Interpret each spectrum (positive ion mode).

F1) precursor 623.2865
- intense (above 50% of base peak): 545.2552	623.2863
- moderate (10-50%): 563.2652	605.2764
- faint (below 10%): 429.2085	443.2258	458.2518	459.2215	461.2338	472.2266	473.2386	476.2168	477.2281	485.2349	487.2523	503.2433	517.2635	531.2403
Main product ions: 563.2652 C34H35N4O4+, 545.2552 C34H33N4O3+. Ion C36H39N4O6+, likely [M+H]+ of C36H38N4O6; structure open. CE 27.5.
Possible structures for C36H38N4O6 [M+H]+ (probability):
- 0.10 C=Cc1c(C)c2cc3nc(cc4nc(cc5[nH]c(cc1[nH]2)c(C)c5CCC(=O)O)C(CCC(=O)O)=C4C)C(C)=C3C(C)OC(C)=O
- 0.05 C=Cc1c(C)c2cc3nc(cc4nc(cc5[nH]c(cc1[nH]2)c(C)c5C(C)OC(C)=O)C(C)=C4CCC(=O)O)C(CCC(=O)O)=C3C
- 0.85 other

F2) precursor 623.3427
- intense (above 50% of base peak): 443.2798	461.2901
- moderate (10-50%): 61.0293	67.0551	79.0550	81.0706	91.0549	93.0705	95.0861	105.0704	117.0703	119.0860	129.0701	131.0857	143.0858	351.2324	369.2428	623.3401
Composition C33H51O11+; not identified further. CE 27.5.

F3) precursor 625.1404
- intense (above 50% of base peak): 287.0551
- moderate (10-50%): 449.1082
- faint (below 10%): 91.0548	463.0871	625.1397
Assigned ions: 463.0871 C21H19O12+, 449.1082 C21H21O11+, 287.0551 C15H11O6+. Ion C27H29O17+, likely [M+H]+ of C27H28O17; structure open. CE 27.5.
Possible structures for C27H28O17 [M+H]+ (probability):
- 0.13 Luteolin 4'-glucoside 7-galacturonide, O=C(O)C1OC(Oc2cc(O)c3c(=O)cc(-c4ccc(OC5OC(CO)C(O)C(O)C5O)c(O)c4)oc3c2)C(O)C(O)C1O
- 0.04 O=C(O)C1OC(OC2C(Oc3cc(O)c4c(=O)cc(-c5ccc(O)c(O)c5)oc4c3)OC(CO)C(O)C2O)C(O)C(O)C1O
- 0.83 other

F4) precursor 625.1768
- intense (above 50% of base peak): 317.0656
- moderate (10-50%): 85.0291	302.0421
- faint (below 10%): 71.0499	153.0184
Fragments: 317.0656 C16H13O7+, 153.0184 C7H5O4+, 85.0291 C4H5O2+, 71.0499 C4H7O+. Composition C28H33O16+; not identified further. Class: Flavonoids. CE 27.5.

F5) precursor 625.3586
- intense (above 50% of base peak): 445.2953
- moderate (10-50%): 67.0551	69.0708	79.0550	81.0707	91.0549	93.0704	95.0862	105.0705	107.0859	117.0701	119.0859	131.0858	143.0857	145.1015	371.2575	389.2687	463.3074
Composition C33H53O11+; not identified further. CE 27.5.

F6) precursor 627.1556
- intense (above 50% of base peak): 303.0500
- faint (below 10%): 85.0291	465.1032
[M+H]+ of C27H30O17: Quercetin 3-O-sophoroside, O=c1c(OC2OC(CO)C(O)C(O)C2OC2OC(CO)C(O)C(O)C2O)c(-c2ccc(O)c(O)c2)oc2cc(O)cc(O)c12, or an isomer much like it. CE 27.5.
Possible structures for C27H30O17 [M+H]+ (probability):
- 0.24 q-Gal-glu, O=c1c(OC2OC(CO)C(O)C(O)C2O)c(-c2ccc(O)c(O)c2)oc2cc(OC3OC(CO)C(O)C(O)C3O)cc(O)c12
- 0.07 Quercetin 3-gentiobioside, O=c1c(OC2OC(COC3OC(CO)C(O)C(O)C3O)C(O)C(O)C2O)c(-c2ccc(O)c(O)c2)oc2cc(O)cc(O)c12
- 0.07 Quercetin 3-O-sophoroside, O=c1c(OC2OC(CO)C(O)C(O)C2OC2OC(CO)C(O)C(O)C2O)c(-c2ccc(O)c(O)c2)oc2cc(O)cc(O)c12
- 0.04 Quercetin-3,4'-O-di-beta-glucoside, O=c1c(OC2OC(CO)C(O)C(O)C2O)c(-c2ccc(OC3OC(CO)C(O)C(O)C3O)c(O)c2)oc2cc(O)cc(O)c12
- 0.04 Quercetin 3-beta-laminaribioside, O=c1c(OC2OC(CO)C(O)C(OC3OC(CO)C(O)C(O)C3O)C2O)c(-c2ccc(O)c(O)c2)oc2cc(O)cc(O)c12
- 0.54 other

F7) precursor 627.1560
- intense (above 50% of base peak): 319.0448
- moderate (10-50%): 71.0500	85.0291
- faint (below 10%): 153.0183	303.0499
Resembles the [M+H]+ spectrum of a known compound (CC1OC(OCC2OC(Oc3c(-c4cccc(O)c4O)oc4cc(O)cc(O)c4c3=O)C(O)C(O)C2O)C(O)C(O)C1O, m/z 611.1607); the precursor differs by +O. 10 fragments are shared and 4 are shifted. Likely C27H30O17, observed as [M+H]+. Suggests an extra oxygen (hydroxylated or oxidized form). CE 27.5.

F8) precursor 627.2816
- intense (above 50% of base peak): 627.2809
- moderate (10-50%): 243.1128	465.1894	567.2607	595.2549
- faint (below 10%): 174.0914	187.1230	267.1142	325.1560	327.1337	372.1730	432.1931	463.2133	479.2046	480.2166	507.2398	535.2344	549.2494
Assigned ions: 595.2549 C34H35N4O6+, 567.2607 C33H35N4O5+, 243.1128 C14H15N2O2+. Ion C35H39N4O7+, likely [M+H]+ of C35H38N4O7; structure open. Class: Tetrapyrroles and derivatives. CE 27.5.
Possible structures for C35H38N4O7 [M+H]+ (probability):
- 0.11 C=CC1=C(C)C(=CC2=NC(=C3c4[nH]c(Cc5[nH]c(C=O)c(C)c5CC)c(C)c4C(=O)C3C(=O)OC)C(CCC(=O)O)C2C)NC1=O
- 0.89 other

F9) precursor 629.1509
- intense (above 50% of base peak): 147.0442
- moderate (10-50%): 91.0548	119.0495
Peaks explained: 147.0442 C9H7O2+, 119.0495 C8H7O+, 91.0548 C7H7+. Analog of Tiliroside (O=C(C=Cc1ccc(O)cc1)OCC1OC(Oc2c(-c3ccc(O)cc3)oc3cc(O)cc(O)c3c2=O)C(O)C(O)C1O); mass difference +34.0055, +H2O2. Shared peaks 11, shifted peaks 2. Formula C30H28O15, [M+H]+. Probably two hydroxyls across a double bond; the site is not known. The scaffold is a hypothesis. CE 27.5.

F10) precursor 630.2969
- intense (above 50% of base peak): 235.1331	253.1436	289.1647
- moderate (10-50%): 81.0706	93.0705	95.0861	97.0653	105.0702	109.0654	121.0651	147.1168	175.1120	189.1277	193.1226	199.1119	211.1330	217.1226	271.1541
Ion C26H48NO16+, likely [M+NH4]+ of C26H44O16; structure open. CE 27.5.
Possible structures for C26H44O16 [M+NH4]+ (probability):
- 0.17 CC(CC=CCC(C)C(CC(=O)O)OC1OC(CO)C(O)C(O)C1O)C(CC(=O)O)OC1OC(CO)C(O)C(O)C1O
- 0.83 other

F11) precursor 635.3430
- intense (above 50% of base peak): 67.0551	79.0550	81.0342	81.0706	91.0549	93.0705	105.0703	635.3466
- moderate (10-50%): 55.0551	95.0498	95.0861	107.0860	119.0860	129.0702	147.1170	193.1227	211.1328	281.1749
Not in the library, but it fragments like a known compound (C=C1CCC2C(C)(COC3OC(COC(=O)CC(=O)O)C(O)C(O)C3O)CCCC2(C)C1CCC1=CCOC1=O) offset by +68.0626 = +C5H8. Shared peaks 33, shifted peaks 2. Likely C34H50O11, observed as [M+H]+. The formula is firmer than the structure. CE 27.5.

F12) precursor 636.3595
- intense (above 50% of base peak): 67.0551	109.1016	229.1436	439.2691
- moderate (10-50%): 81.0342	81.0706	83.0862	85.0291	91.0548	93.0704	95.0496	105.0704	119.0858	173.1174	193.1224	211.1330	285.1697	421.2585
Ion C30H54NO13+, likely [M+NH4]+ of C30H50O13; structure open. CE 27.5.

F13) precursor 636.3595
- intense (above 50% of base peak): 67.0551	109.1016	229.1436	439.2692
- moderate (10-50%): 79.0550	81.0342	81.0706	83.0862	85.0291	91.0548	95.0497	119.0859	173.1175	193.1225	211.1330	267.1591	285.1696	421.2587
Ion C30H54NO13+, likely [M+NH4]+ of C30H50O13; structure open. CE 27.5.

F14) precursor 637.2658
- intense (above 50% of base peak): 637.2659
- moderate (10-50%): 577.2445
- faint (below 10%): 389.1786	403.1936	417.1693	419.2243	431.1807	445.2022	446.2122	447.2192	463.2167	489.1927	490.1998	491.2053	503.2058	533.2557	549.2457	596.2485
Ion C36H37N4O7+, likely [M+H]+ of C36H36N4O7; structure open. CE 27.5.
Possible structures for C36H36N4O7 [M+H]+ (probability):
- 0.10 C=CC1=C(C)C2=NC1=CC1=NC(=CC3=NC4=C(C5=NC(=C2)C(C)C5CCC(=O)OC)C(O)(C(=O)OC)OC(=O)C4=C3C)C(CC)=C1C
- 0.90 other

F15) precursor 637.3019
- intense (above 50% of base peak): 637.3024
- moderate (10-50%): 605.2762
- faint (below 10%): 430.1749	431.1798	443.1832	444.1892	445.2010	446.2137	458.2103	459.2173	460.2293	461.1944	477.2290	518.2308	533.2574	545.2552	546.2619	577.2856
Ion C37H41N4O6+, likely [M+H]+ of C37H40N4O6; structure open. Class: Tetrapyrroles and derivatives. CE 27.5.
Possible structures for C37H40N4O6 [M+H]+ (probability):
- 0.17 C=CC1=C(C)C2=CC3=NC(=C(CC(=O)OC)C4=NC(=CC5=NC(=CC1=N2)C(C)=C5CC)C(C)=C4C(=O)OC)C(CCC(=O)OC)C3C
- 0.09 C=Cc1c2[nH]c(c1C)C=C1NC(=C3c4[nH]c(c(C)c4C(=O)C3C(=O)OC)C=c3[nH]c(c(C=O)c3CC)=C2)C(CCC(=O)OCC)C1C
- 0.74 other

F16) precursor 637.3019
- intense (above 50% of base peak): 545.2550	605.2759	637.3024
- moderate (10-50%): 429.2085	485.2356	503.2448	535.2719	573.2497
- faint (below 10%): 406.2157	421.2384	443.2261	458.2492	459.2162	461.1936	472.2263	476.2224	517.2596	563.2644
Ion C37H41N4O6+, likely [M+H]+ of C37H40N4O6; structure open. CE 27.5.
Possible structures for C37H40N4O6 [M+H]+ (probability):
- 0.23 C=Cc1c(C)c2cc3[nH]c(cc4nc(c(CC(=O)OC)c5nc(cc1[nH]2)C(C)=C5C(=O)OC)C(CCC(=O)OC)C4C)c(C)c3C=C
- 0.77 other

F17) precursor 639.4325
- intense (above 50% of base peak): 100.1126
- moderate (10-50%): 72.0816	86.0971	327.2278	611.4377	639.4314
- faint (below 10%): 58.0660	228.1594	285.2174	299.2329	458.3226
Ion C33H59N4O8+, likely [M+H]+ of C33H58N4O8; structure open. CE 27.5.
Possible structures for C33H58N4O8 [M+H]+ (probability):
- 0.30 Sporidesmolide-I, CC(C)CC1N=C(O)C(C(C)C)N=C(O)C(C(C)C)OC(=O)C(CC(C)C)N(C)C(=O)C(C(C)C)N=C(O)C(C(C)C)OC1=O
- 0.15 CC(C)CC1NC(=O)C(C(C)C)NC(=O)CC(C)COC(=O)C(CC(C)C)N(C)C(=O)C(C(C)C)NC(=O)C(C(C)C)OC1=O
- 0.55 other

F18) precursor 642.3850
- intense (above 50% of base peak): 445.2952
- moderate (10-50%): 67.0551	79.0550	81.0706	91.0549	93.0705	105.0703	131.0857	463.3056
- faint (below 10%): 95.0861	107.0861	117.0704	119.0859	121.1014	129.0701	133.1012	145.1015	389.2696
Assigned ions: 463.3056 C27H43O6+, 445.2952 C27H41O5+, 131.0857 C10H11+, 105.0703 C8H9+, 91.0549 C7H7+, 79.0550 C6H7+. Ion C33H56NO11+, likely [M+NH4]+ of C33H52O11; structure open. CE 27.5.

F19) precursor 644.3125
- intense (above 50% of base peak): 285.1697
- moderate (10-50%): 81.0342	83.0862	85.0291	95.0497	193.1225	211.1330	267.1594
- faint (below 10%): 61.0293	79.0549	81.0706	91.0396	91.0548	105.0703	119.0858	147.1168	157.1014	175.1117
Peaks explained: 285.1697 C15H25O5+, 193.1225 C12H17O2+, 81.0342 C5H5O+. Ion C27H50NO16+, likely [M+NH4]+ of C27H46O16; structure open. CE 27.5.

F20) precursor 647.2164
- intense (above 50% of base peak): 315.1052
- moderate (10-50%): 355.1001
Ion C26H40NaO17+, likely [M+Na]+ of C26H40O17; structure open. CE 27.5.

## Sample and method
Organism listed for the study: Salix chienii
Instrument: Q Exactive
Project: Reference metabolome of Salix chienii, several tissues, redundant spectra removed
